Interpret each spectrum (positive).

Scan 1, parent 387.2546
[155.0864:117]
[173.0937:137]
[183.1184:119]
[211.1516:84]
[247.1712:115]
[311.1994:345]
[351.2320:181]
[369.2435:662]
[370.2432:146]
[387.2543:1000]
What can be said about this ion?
Ion formula C24H35O4+; adduct and structure open. Class: Steroids and steroid derivatives. (p = 0.98). tR 350 s.
Annotated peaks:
- 155.0864 = C12H11+
- 183.1184 = C14H15+
- 247.1712 = C16H23O2+
- 311.1994 = C21H27O2+
- 351.2320 = C24H31O2+
- 369.2435 = C24H33O3+
- 387.2543 = precursor
Possible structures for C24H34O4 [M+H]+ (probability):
- 0.20 Bufalin, CC12CCC(O)CC1CCC1C2CCC2(C)C(c3ccc(=O)oc3)CCC12O
- 0.13 12alpha-hydroxy-3-oxochola-4,6-dien-24-oate, CC(CCC(=O)O)C1CCC2C3C=CC4=CC(=O)CCC4(C)C3CC(O)C12C
- 0.67 none of these

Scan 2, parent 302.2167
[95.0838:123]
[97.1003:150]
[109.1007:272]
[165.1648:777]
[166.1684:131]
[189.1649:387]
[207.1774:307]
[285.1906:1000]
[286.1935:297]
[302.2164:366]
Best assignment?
Ion formula C16H32NO2S+; adduct and structure open. (p = 0.97). tR 353 s.
Annotated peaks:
- 97.1003 = C7H13+
- 109.1007 = C8H13+
- 165.1648 = C12H21+
- 189.1649 = C14H21+
- 285.1906 = C16H29O2S+
- 302.2164 = precursor

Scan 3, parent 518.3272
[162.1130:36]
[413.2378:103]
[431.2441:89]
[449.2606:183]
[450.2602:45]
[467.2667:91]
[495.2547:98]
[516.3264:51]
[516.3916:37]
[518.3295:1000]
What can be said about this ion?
Not annotated. tR 354 s.

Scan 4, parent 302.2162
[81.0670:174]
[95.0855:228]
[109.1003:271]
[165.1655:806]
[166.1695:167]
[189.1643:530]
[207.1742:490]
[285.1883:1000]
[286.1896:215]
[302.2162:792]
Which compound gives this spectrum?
Ion formula C16H32NO2S+; adduct and structure open. (p = 0.97). tR 354 s.
Annotated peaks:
- 95.0855 = C7H11+
- 109.1003 = C8H13+
- 189.1643 = C14H21+
- 207.1742 = C14H23O+
- 285.1883 = C16H29O2S+
- 302.2162 = precursor

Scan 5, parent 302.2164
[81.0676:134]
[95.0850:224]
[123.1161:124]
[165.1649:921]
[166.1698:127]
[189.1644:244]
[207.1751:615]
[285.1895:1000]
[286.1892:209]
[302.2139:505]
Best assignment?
Ion formula C16H32NO2S+; adduct and structure open. (p = 0.97). tR 355 s.
Annotated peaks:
- 95.0850 = C7H11+
- 123.1161 = C9H15+
- 165.1649 = C12H21+
- 189.1644 = C14H21+
- 207.1751 = C14H23O+
- 285.1895 = C16H29O2S+
- 302.2139 = precursor

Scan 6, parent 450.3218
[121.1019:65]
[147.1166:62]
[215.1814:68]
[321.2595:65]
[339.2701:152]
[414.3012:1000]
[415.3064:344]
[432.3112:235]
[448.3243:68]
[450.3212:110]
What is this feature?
[M+H]+ of C26H43NO5. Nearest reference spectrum Glycoursodeoxycholic acid, CC12CCC3C(C(O)CC4CC(O)CCC43C)C1CCC2C(C)CCC(=O)NCC(=O)O; the fit is partial, so an isomer is as likely. The isomer glycodeoxycholic acid (CC(CCC(=O)NCC(=O)O)C1CCC2C3CCC4CC(O)CCC4(C)C3CC(O)C12C) fits about as well. Compound class: Steroids and steroid derivatives. tR 356 s.
Annotated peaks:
- 121.1019 = C9H13+
- 147.1166 = C11H15+
- 215.1814 = C16H23+
- 321.2595 = C24H33+
- 339.2701 = C24H35O+
- 414.3012 = C26H40NO3+
- 432.3112 = C26H42NO4+
- 450.3212 = precursor

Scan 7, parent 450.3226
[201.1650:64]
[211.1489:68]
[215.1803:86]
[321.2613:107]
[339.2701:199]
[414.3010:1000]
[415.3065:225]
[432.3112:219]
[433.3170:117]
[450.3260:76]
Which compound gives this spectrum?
Level 3: C26H43NO5 | [M+H]+ | Glycoursodeoxycholic acid or isomer | CC(CCC(=O)NCC(=O)O)C1CCC2C3C(O)CC4CC(O)CCC4(C)C3CCC12C The spectrum does not separate it from glycodeoxycholic acid (CC(CCC(=O)NCC(=O)O)C1CCC2C3CCC4CC(O)CCC4(C)C3CC(O)C12C). (Lipids and lipid-like molecules > Steroids and steroid derivatives). tR 357 s.
Annotated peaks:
- 201.1650 = C15H21+
- 211.1489 = C16H19+
- 215.1803 = C16H23+
- 339.2701 = C24H35O+
- 414.3010 = C26H40NO3+
- 432.3112 = C26H42NO4+
- 433.3170 = C26H43NO4+•
- 450.3260 = precursor

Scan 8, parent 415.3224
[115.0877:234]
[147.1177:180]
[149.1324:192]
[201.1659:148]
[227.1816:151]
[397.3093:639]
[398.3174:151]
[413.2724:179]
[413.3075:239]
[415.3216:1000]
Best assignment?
Ion formula C27H43O3+; adduct and structure open. Class: Steroids and steroid derivatives. (p = 0.95). tR 359 s.
Annotated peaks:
- 147.1177 = C11H15+
- 149.1324 = C11H17+
- 227.1816 = C17H23+
- 397.3093 = C27H41O2+
- 398.3174 = C27H42O2+•
- 415.3216 = precursor

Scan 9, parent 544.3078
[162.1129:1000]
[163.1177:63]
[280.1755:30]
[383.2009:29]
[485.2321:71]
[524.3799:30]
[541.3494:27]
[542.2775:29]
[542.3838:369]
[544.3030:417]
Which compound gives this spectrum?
No confident match or formula. tR 360 s.

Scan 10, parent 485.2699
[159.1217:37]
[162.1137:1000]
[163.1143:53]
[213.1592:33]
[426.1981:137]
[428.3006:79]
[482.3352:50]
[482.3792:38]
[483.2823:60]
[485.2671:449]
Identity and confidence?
Not annotated. tR 361 s.

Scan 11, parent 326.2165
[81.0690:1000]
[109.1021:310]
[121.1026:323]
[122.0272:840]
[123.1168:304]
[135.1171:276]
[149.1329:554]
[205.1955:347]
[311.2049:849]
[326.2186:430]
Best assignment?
Likely formula C18H31NO2S ([M+H]+, ion C18H32NO2S+). Class: Prenol lipids. (p = 0.95). tR 368 s.
Annotated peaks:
- 81.0690 = C6H9+
- 109.1021 = C8H13+
- 121.1026 = C9H13+
- 122.0272 = C3H8NO2S+
- 123.1168 = C9H15+
- 135.1171 = C10H15+
- 149.1329 = C11H17+
- 205.1955 = C15H25+
Possible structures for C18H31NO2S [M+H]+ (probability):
- 0.35 S-farnesylcysteine, CC(C)=CCCC(C)=CCCC(C)=CCSCC(N)C(=O)O
- 0.11 CC(C)=CCCC(C)=CCCC(C)=CCNC(CS)C(=O)O
- 0.54 none of these

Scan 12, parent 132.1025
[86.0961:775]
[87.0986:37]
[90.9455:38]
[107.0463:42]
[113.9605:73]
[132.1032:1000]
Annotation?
Likely formula C6H13NO2 ([M+H]+, ion C6H14NO2+). Class: Carboxylic acids and derivatives. (p = 0.97). tR 375 s.
Annotated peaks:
- 86.0961 = C5H12N+
- 132.1032 = precursor
Possible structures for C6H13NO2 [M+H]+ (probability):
- 0.30 Leucine, CC(C)CC(N)C(=O)O
- 0.70 none of these

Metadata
Organism or sample type: Mus musculus
Mass spectrometer: maXis
Method: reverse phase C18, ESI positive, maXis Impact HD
Health: NASH, obesity, CD8KO
Time: 6 months
Genotype: Cd8a knockout
Strain: C57Bl/6
Antibiotics: none
Treatment: high-fat diet
Extract: ethanol-water (9:1)
Material: feces
Data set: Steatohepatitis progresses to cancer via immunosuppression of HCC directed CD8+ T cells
